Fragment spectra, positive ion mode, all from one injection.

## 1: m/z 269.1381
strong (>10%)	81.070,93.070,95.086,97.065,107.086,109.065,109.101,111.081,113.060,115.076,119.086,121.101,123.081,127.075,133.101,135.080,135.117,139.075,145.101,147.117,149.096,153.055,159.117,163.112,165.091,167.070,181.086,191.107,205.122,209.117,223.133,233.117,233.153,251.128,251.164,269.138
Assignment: Ion formula C14H21O5+; adduct and structure open. Observed at 366 s.
Annotated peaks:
- 81.070 C6H9+
- 93.070 C7H9+
- 95.086 C7H11+
- 97.065 C6H9O+
- 107.086 C8H11+
- 109.065 C7H9O+
- 109.101 C8H13+
- 111.081 C7H11O+
- 113.060 C6H9O2+
- 115.076 C6H11O2+
- 119.086 C9H11+
- 127.075 C7H11O2+
- 133.101 C10H13+
- 135.080 C9H11O+
- 135.117 C10H15+
- 139.075 C8H11O2+
- 145.101 C11H13+
- 147.117 C11H15+
- 149.096 C10H13O+
- 153.055 C8H9O3+
- 159.117 C12H15+
- 163.112 C11H15O+
- 165.091 C10H13O2+
- 167.070 C9H11O3+
- 181.086 C10H13O3+ loss of C4H8O2
- 191.107 C12H15O2+ loss of C2H6O3
- 205.122 C13H17O2+ loss of CH2O2 + H2O
- 209.117 C12H17O3+ loss of C2H4O2
- 223.133 C13H19O3+ loss of CH2O2
- 233.117 C14H17O3+ loss of 2 H2O
- 251.128 C14H19O4+ loss of H2O
- 269.138 C14H21O5+ (precursor)

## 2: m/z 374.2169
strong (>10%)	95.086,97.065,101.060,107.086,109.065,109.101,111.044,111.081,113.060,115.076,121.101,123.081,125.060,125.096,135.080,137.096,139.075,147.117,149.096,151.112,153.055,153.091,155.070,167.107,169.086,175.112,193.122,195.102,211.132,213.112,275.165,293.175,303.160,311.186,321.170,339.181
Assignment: C18H32NO7+; most likely C18H28O7 as [M+NH4]+. No structure assigned. Observed at 362 s.
Annotated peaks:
- 95.086 C7H11+
- 97.065 C6H9O+
- 101.060 C5H9O2+
- 107.086 C8H11+
- 109.065 C7H9O+
- 109.101 C8H13+
- 111.044 C6H7O2+
- 111.081 C7H11O+
- 113.060 C6H9O2+
- 115.076 C6H11O2+
- 125.060 C7H9O2+
- 125.096 C8H13O+
- 135.080 C9H11O+
- 139.075 C8H11O2+
- 147.117 C11H15+
- 149.096 C10H13O+
- 151.112 C10H15O+
- 153.055 C8H9O3+
- 153.091 C9H13O2+
- 155.070 C8H11O3+
- 167.107 C10H15O2+
- 169.086 C9H13O3+
- 175.112 C12H15O+
- 193.122 C12H17O2+
- 195.102 C11H15O3+
- 211.132 C12H19O3+
- 213.112 C11H17O4+
- 275.165 C17H23O3+ loss of CH9NO4
- 293.175 C17H25O4+ loss of CH7NO3
- 303.160 C18H23O4+ loss of H9NO3
- 311.186 C17H27O5+ loss of CH5NO2
- 321.170 C18H25O5+ loss of 2 H2O + NH3
- 339.181 C18H27O6+ loss of H2O + NH3

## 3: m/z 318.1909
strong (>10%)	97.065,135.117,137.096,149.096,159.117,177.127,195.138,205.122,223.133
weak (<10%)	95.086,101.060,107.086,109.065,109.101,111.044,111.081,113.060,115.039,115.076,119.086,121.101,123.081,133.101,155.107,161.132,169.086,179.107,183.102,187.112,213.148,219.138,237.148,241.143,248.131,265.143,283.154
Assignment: Ion formula C15H28NO6+; adduct and structure open. Observed at 370 s.
Annotated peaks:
- 95.086 C7H11+
- 97.065 C6H9O+
- 101.060 C5H9O2+
- 107.086 C8H11+
- 109.065 C7H9O+
- 109.101 C8H13+
- 111.044 C6H7O2+
- 111.081 C7H11O+
- 113.060 C6H9O2+
- 119.086 C9H11+
- 135.117 C10H15+
- 149.096 C10H13O+
- 155.107 C9H15O2+
- 159.117 C12H15+
- 169.086 C9H13O3+
- 177.127 C12H17O+
- 183.102 C10H15O3+
- 187.112 C13H15O+
- 195.138 C12H19O2+
- 205.122 C13H17O2+
- 213.148 C12H21O3+
- 223.133 C13H19O3+ loss of C2H9NO3
- 237.148 C14H21O3+ loss of CH7NO3
- 241.143 C13H21O4+ loss of C2H7NO2
- 265.143 C15H21O4+ loss of 2 H2O + NH3
- 283.154 C15H23O5+ loss of H2O + NH3

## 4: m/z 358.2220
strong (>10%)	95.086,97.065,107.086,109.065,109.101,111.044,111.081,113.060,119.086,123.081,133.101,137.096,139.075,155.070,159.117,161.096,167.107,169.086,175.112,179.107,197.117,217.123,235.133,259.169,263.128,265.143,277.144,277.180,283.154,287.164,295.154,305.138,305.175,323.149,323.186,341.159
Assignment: Ion formula C18H32NO6+; adduct and structure open. Observed at 370 s.
Annotated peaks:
- 95.086 C7H11+
- 97.065 C6H9O+
- 107.086 C8H11+
- 109.065 C7H9O+
- 109.101 C8H13+
- 111.044 C6H7O2+
- 111.081 C7H11O+
- 113.060 C6H9O2+
- 119.086 C9H11+
- 133.101 C10H13+
- 139.075 C8H11O2+
- 155.070 C8H11O3+
- 159.117 C12H15+
- 161.096 C11H13O+
- 167.107 C10H15O2+
- 169.086 C9H13O3+
- 175.112 C12H15O+
- 179.107 C11H15O2+
- 197.117 C11H17O3+
- 263.128 C15H19O4+ loss of C3H13NO2
- 265.143 C15H21O4+ loss of C3H11NO2
- 277.144 C16H21O4+ loss of C2H11NO2
- 277.180 C17H25O3+ loss of CH7NO3
- 283.154 C15H23O5+ loss of C3H9NO
- 287.164 C18H23O3+ loss of H9NO3
- 295.154 C16H23O5+ loss of C2H9NO
- 305.175 C18H25O4+ loss of 2 H2O + NH3
- 323.186 C18H27O5+ loss of H2O + NH3

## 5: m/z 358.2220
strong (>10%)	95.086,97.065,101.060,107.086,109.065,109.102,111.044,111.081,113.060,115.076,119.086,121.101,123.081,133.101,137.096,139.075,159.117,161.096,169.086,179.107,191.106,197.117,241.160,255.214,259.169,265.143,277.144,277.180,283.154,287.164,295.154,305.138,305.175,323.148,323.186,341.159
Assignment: C18H32NO6+; most likely C18H28O6 as [M+NH4]+. No structure assigned. Observed at 364 s.
Annotated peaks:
- 95.086 C7H11+
- 97.065 C6H9O+
- 101.060 C5H9O2+
- 107.086 C8H11+
- 109.065 C7H9O+
- 109.102 C8H13+
- 111.044 C6H7O2+
- 111.081 C7H11O+
- 113.060 C6H9O2+
- 115.076 C6H11O2+
- 119.086 C9H11+
- 133.101 C10H13+
- 139.075 C8H11O2+
- 159.117 C12H15+
- 161.096 C11H13O+
- 169.086 C9H13O3+
- 179.107 C11H15O2+
- 191.106 C12H15O2+
- 197.117 C11H17O3+
- 241.160 C17H21O+
- 259.169 C17H23O2+ loss of CH9NO4
- 265.143 C15H21O4+ loss of C3H11NO2
- 277.144 C16H21O4+ loss of C2H11NO2
- 277.180 C17H25O3+ loss of CH7NO3
- 287.164 C18H23O3+ loss of H9NO3
- 295.154 C16H23O5+ loss of C2H9NO
- 305.175 C18H25O4+ loss of 2 H2O + NH3
- 323.186 C18H27O5+ loss of H2O + NH3

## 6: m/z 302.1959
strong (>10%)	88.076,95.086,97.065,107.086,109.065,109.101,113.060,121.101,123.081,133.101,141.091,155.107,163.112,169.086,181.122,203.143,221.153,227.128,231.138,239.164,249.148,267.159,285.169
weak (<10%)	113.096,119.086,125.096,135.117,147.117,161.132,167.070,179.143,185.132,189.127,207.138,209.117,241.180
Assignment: Ion formula C15H28NO5+; adduct and structure open. Observed at 372 s.
Annotated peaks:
- 95.086 C7H11+
- 97.065 C6H9O+
- 107.086 C8H11+
- 109.065 C7H9O+
- 109.101 C8H13+
- 113.060 C6H9O2+
- 113.096 C7H13O+
- 119.086 C9H11+
- 125.096 C8H13O+
- 133.101 C10H13+
- 135.117 C10H15+
- 141.091 C8H13O2+
- 147.117 C11H15+
- 155.107 C9H15O2+
- 161.132 C12H17+
- 163.112 C11H15O+
- 169.086 C9H13O3+
- 179.143 C12H19O+
- 181.122 C11H17O2+
- 185.132 C14H17+
- 189.127 C13H17O+
- 203.143 C14H19O+ loss of CH9NO4
- 207.138 C13H19O2+ loss of C2H9NO3
- 209.117 C12H17O3+ loss of C3H11NO2
- 221.153 C14H21O2+ loss of CH7NO3
- 227.128 C12H19O4+ loss of C3H9NO
- 231.138 C15H19O2+ loss of H9NO3
- 239.164 C14H23O3+ loss of CH5NO2
- 241.180 C14H25O3+ loss of CH3NO2
- 249.148 C15H21O3+ loss of 2 H2O + NH3
- 267.159 C15H23O4+ loss of H2O + NH3

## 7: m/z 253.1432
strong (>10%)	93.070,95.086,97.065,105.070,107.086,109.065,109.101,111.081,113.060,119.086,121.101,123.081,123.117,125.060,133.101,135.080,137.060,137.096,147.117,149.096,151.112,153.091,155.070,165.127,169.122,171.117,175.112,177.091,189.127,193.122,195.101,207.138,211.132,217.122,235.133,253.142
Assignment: Level 3: related to the [M+H-H2O]+ ion of artemisinin, CC1CCC2C(C)C(=O)OC3OC4(C)CCC1C32OO4, with -C (-12.0000 Da). That gives C14H21O4+. The scaffold is a hypothesis. Observed at 369 s.
Annotated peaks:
- 93.070 C7H9+
- 95.086 C7H11+
- 97.065 C6H9O+
- 105.070 C8H9+
- 107.086 C8H11+
- 109.065 C7H9O+
- 109.101 C8H13+
- 111.081 C7H11O+
- 113.060 C6H9O2+
- 119.086 C9H11+
- 125.060 C7H9O2+
- 133.101 C10H13+
- 135.080 C9H11O+
- 147.117 C11H15+
- 149.096 C10H13O+
- 151.112 C10H15O+
- 153.091 C9H13O2+
- 165.127 C11H17O+ loss of C3H4O3
- 171.117 C13H15+ loss of CH6O4
- 175.112 C12H15O+ loss of C2H6O3
- 177.091 C11H13O2+ loss of C3H8O2
- 189.127 C13H17O+ loss of CH2O2 + H2O
- 193.122 C12H17O2+ loss of C2H4O2
- 195.101 C11H15O3+ loss of C3H6O
- 207.138 C13H19O2+ loss of CH2O2
- 217.122 C14H17O2+ loss of 2 H2O
- 235.133 C14H19O3+ loss of H2O
- 253.142 C14H21O4+ (precursor)

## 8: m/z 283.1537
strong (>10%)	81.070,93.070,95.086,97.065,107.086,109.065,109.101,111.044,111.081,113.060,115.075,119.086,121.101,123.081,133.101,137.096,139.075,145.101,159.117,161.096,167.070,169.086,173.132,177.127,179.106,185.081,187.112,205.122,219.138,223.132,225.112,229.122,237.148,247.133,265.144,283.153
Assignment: Ion formula C15H23O5+; adduct and structure open. Observed at 372 s.
Annotated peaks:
- 81.070 C6H9+
- 93.070 C7H9+
- 95.086 C7H11+
- 97.065 C6H9O+
- 107.086 C8H11+
- 109.065 C7H9O+
- 109.101 C8H13+
- 111.044 C6H7O2+
- 111.081 C7H11O+
- 113.060 C6H9O2+
- 115.075 C6H11O2+
- 119.086 C9H11+
- 133.101 C10H13+
- 139.075 C8H11O2+
- 145.101 C11H13+
- 159.117 C12H15+
- 161.096 C11H13O+
- 167.070 C9H11O3+
- 169.086 C9H13O3+
- 173.132 C13H17+
- 177.127 C12H17O+
- 179.106 C11H15O2+
- 185.081 C9H13O4+ loss of C6H10O
- 187.112 C13H15O+ loss of C2H8O4
- 205.122 C13H17O2+ loss of C2H6O3
- 219.138 C14H19O2+ loss of CH2O2 + H2O
- 223.132 C13H19O3+ loss of C2H4O2
- 225.112 C12H17O4+ loss of C3H6O
- 229.122 C15H17O2+ loss of 3 H2O
- 237.148 C14H21O3+ loss of CH2O2
- 247.133 C15H19O3+ loss of 2 H2O
- 265.144 C15H21O4+ loss of H2O
- 283.153 C15H23O5+ (precursor)

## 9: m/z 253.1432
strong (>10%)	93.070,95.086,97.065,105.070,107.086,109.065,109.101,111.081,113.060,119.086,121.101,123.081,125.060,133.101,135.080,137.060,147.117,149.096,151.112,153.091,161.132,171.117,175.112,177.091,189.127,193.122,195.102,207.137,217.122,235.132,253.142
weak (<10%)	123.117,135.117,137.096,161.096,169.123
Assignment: Ion formula C14H21O4+; adduct and structure open. Observed at 362 s.
Annotated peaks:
- 93.070 C7H9+
- 95.086 C7H11+
- 97.065 C6H9O+
- 105.070 C8H9+
- 107.086 C8H11+
- 109.065 C7H9O+
- 109.101 C8H13+
- 111.081 C7H11O+
- 113.060 C6H9O2+
- 119.086 C9H11+
- 123.117 C9H15+
- 125.060 C7H9O2+
- 133.101 C10H13+
- 135.080 C9H11O+
- 135.117 C10H15+
- 137.060 C8H9O2+
- 147.117 C11H15+
- 149.096 C10H13O+
- 151.112 C10H15O+
- 153.091 C9H13O2+
- 161.096 C11H13O+ loss of C3H8O3
- 161.132 C12H17+ loss of C2H4O4
- 169.123 C10H17O2+ loss of C4H4O2
- 171.117 C13H15+ loss of CH6O4
- 175.112 C12H15O+ loss of C2H6O3
- 177.091 C11H13O2+ loss of C3H8O2
- 189.127 C13H17O+ loss of CH2O2 + H2O
- 193.122 C12H17O2+ loss of C2H4O2
- 195.102 C11H15O3+ loss of C3H6O
- 207.137 C13H19O2+ loss of CH2O2
- 217.122 C14H17O2+ loss of 2 H2O
- 235.132 C14H19O3+ loss of H2O
- 253.142 C14H21O4+ (precursor)

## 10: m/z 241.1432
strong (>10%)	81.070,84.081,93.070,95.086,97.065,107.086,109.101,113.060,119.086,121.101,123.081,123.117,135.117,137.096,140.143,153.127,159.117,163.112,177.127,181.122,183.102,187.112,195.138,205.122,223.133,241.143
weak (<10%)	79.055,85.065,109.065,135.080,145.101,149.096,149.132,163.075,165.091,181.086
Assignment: C13H21O4+ fits the precursor and fragments; [M+H]+ of C13H20O4. Structure not assigned. Observed at 367 s.
Annotated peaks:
- 79.055 C6H7+
- 81.070 C6H9+
- 85.065 C5H9O+
- 93.070 C7H9+
- 95.086 C7H11+
- 97.065 C6H9O+
- 107.086 C8H11+
- 109.065 C7H9O+
- 109.101 C8H13+
- 113.060 C6H9O2+
- 119.086 C9H11+
- 123.117 C9H15+
- 135.080 C9H11O+
- 135.117 C10H15+
- 145.101 C11H13+ loss of C2H8O4
- 149.096 C10H13O+ loss of C3H8O3
- 149.132 C11H17+ loss of C2H4O4
- 153.127 C10H17O+ loss of C3H4O3
- 159.117 C12H15+ loss of CH6O4
- 163.075 C10H11O2+ loss of C3H10O2
- 163.112 C11H15O+ loss of C2H6O3
- 165.091 C10H13O2+ loss of C3H8O2
- 177.127 C12H17O+ loss of CH2O2 + H2O
- 181.086 C10H13O3+ loss of C3H8O
- 181.122 C11H17O2+ loss of C2H4O2
- 183.102 C10H15O3+ loss of C3H6O
- 187.112 C13H15O+ loss of 3 H2O
- 195.138 C12H19O2+ loss of CH2O2
- 205.122 C13H17O2+ loss of 2 H2O
- 223.133 C13H19O3+ loss of H2O
- 241.143 C13H21O4+ (precursor)

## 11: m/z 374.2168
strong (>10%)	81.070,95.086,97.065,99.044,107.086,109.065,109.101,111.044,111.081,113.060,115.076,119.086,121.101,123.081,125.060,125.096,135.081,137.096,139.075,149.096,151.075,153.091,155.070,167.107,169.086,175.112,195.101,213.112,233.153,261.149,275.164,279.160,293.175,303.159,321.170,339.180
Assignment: C18H32NO7+; most likely C18H28O7 as [M+NH4]+. No structure assigned. Observed at 369 s.
Annotated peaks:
- 81.070 C6H9+
- 95.086 C7H11+
- 97.065 C6H9O+
- 99.044 C5H7O2+
- 107.086 C8H11+
- 109.065 C7H9O+
- 109.101 C8H13+
- 111.044 C6H7O2+
- 111.081 C7H11O+
- 113.060 C6H9O2+
- 115.076 C6H11O2+
- 119.086 C9H11+
- 125.060 C7H9O2+
- 125.096 C8H13O+
- 135.081 C9H11O+
- 139.075 C8H11O2+
- 149.096 C10H13O+
- 151.075 C9H11O2+
- 153.091 C9H13O2+
- 155.070 C8H11O3+
- 167.107 C10H15O2+
- 169.086 C9H13O3+
- 175.112 C12H15O+
- 195.101 C11H15O3+
- 213.112 C11H17O4+
- 233.153 C15H21O2+
- 261.149 C16H21O3+
- 275.164 C17H23O3+ loss of CH9NO4
- 279.160 C16H23O4+ loss of C2H9NO3
- 293.175 C17H25O4+ loss of CH7NO3
- 303.159 C18H23O4+ loss of H9NO3
- 321.170 C18H25O5+ loss of 2 H2O + NH3
- 339.180 C18H27O6+ loss of H2O + NH3

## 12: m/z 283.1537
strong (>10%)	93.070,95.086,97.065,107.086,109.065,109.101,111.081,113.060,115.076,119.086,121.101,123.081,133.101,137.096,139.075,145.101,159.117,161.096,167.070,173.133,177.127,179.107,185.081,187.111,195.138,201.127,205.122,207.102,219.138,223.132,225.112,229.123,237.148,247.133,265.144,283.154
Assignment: Ion formula C15H23O5+; adduct and structure open. Observed at 366 s.
Annotated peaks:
- 93.070 C7H9+
- 95.086 C7H11+
- 97.065 C6H9O+
- 107.086 C8H11+
- 109.065 C7H9O+
- 109.101 C8H13+
- 111.081 C7H11O+
- 113.060 C6H9O2+
- 115.076 C6H11O2+
- 119.086 C9H11+
- 133.101 C10H13+
- 139.075 C8H11O2+
- 145.101 C11H13+
- 159.117 C12H15+
- 161.096 C11H13O+
- 167.070 C9H11O3+
- 173.133 C13H17+
- 177.127 C12H17O+
- 179.107 C11H15O2+
- 185.081 C9H13O4+ loss of C6H10O
- 187.111 C13H15O+ loss of C2H8O4
- 195.138 C12H19O2+ loss of C3H4O3
- 201.127 C14H17O+ loss of CH6O4
- 205.122 C13H17O2+ loss of C2H6O3
- 207.102 C12H15O3+ loss of C3H8O2
- 219.138 C14H19O2+ loss of CH2O2 + H2O
- 223.132 C13H19O3+ loss of C2H4O2
- 225.112 C12H17O4+ loss of C3H6O
- 229.123 C15H17O2+ loss of 3 H2O
- 237.148 C14H21O3+ loss of CH2O2
- 247.133 C15H19O3+ loss of 2 H2O
- 265.144 C15H21O4+ loss of H2O
- 283.154 C15H23O5+ (precursor)

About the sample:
Source given for the study: environmental samples
MS platform: Q Exactive
Preparation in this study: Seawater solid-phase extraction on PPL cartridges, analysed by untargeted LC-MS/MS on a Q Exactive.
Material: coastal sea water DOM
Extract: PPL solid-phase extraction
Project: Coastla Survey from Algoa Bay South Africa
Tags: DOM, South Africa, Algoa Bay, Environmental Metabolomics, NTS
